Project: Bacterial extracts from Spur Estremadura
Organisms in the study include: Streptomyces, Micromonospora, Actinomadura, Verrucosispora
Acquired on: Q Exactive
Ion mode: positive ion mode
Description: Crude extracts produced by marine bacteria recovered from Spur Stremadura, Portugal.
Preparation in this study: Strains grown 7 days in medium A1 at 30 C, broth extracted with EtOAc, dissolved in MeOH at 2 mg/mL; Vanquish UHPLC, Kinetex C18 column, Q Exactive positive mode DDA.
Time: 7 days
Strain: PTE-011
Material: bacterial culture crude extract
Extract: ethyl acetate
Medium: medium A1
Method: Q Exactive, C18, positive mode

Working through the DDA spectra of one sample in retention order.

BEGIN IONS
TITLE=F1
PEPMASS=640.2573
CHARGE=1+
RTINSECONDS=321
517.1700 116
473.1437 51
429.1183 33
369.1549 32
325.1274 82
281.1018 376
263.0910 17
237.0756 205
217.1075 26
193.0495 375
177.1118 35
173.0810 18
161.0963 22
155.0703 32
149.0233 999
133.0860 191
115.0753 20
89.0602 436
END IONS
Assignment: Fragment formulas: 149.0233 C8H5O3+, 89.0602 C4H9O2+. Ion C30H42NO14+, likely [M+NH4]+ of C30H38O14; structure open. Class: Benzene and substituted derivatives.

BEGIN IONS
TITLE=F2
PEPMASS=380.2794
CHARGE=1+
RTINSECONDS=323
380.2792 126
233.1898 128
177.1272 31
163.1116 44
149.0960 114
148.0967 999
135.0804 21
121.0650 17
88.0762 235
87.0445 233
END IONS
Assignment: Main product ions: 148.0967 C6H14NO3+, 88.0762 C4H10NO+. Composition C22H38NO4+; not identified further.

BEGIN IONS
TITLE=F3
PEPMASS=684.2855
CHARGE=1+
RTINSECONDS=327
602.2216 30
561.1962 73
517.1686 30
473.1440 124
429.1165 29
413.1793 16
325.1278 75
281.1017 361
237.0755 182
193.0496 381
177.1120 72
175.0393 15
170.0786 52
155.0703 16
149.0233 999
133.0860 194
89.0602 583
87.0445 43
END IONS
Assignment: Main product ions: 281.1017 C14H17O6+, 237.0755 C12H13O5+, 193.0496 C10H9O4+, 149.0233 C8H5O3+, 133.0860 C6H13O3+, 89.0602 C4H9O2+. Ion C32H46NO15+, likely [M+NH4]+ of C32H42O15; structure open. Class: Benzene and substituted derivatives.
Ranked candidates for C32H42O15 [M+NH4]+: O=C(OCCOCCO)c1ccccc1C(=O)OCCOCCOC(=O)c1ccccc1C(=O)OCCOCCOCCOCCO (in silico) (0.16) | none of these (0.84)

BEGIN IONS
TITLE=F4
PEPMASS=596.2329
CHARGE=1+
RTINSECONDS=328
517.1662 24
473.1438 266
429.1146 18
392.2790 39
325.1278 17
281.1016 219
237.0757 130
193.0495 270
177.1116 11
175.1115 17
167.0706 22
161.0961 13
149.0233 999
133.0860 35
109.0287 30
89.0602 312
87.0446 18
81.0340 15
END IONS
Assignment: Ion C28H38NO13+, likely [M+NH4]+ of C28H34O13; structure open.
Ranked candidates for C28H34O13 [M+NH4]+: O=C(OCCOCCO)c1ccccc1C(=O)OCCOCCOC(=O)c1ccccc1C(=O)OCCOCCO (0.14) | none of these (0.86)

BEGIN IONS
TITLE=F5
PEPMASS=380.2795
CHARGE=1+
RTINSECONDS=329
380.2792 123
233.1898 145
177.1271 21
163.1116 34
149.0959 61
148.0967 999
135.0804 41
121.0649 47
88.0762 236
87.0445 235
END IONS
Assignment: Composition C22H38NO4+; not identified further.

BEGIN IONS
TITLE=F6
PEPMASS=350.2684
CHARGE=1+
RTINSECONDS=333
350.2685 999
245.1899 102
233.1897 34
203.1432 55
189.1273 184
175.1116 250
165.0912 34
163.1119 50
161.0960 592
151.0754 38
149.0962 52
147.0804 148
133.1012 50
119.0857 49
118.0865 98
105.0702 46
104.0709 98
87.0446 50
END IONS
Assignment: Best ion formula, uncertain: C21H36NO3+.

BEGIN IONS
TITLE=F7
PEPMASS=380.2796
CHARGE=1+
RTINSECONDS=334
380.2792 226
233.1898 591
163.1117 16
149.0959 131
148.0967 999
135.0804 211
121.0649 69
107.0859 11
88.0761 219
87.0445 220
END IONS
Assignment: Fragment formulas: 233.1898 C16H25O+, 148.0967 C6H14NO3+, 88.0761 C4H10NO+, 87.0445 C4H7O2+. Composition C22H38NO4+; not identified further.

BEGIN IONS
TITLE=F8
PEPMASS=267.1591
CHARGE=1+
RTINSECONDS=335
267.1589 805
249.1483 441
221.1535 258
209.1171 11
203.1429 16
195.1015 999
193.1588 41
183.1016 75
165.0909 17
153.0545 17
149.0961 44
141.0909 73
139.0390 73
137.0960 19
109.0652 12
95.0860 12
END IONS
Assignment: Peaks explained: 249.1483 C15H21O3+, 221.1535 C14H21O2+, 195.1015 C11H15O3+, 183.1016 C10H15O3+, 141.0909 C8H13O2+, 139.0390 C7H7O3+. Composition C15H23O4+; not identified further.

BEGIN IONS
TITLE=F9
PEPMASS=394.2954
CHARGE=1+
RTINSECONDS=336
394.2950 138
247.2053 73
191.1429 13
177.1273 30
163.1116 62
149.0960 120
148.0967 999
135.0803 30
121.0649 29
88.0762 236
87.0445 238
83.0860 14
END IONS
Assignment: Best ion formula, uncertain: C23H40NO4+.

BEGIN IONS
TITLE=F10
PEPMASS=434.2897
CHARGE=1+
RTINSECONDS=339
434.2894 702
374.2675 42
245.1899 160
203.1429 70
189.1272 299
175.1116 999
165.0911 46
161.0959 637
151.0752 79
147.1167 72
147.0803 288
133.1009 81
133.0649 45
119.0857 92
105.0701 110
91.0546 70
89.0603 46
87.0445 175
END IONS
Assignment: Formula only (level 4): ion C25H40NO5+; adduct uncertain.

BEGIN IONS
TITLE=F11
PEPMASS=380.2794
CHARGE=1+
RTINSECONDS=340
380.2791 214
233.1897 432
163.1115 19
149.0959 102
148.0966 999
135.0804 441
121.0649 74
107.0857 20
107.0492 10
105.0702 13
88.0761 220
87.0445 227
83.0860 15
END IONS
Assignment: Main product ions: 233.1897 C16H25O+, 148.0966 C6H14NO3+, 135.0804 C9H11O+. Composition C22H38NO4+; not identified further.

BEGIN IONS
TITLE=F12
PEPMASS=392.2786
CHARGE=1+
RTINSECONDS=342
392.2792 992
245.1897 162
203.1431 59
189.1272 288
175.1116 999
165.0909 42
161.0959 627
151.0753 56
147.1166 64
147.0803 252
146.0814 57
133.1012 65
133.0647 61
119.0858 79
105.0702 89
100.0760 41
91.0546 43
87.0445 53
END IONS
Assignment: The ion is best explained as C23H38NO4+.
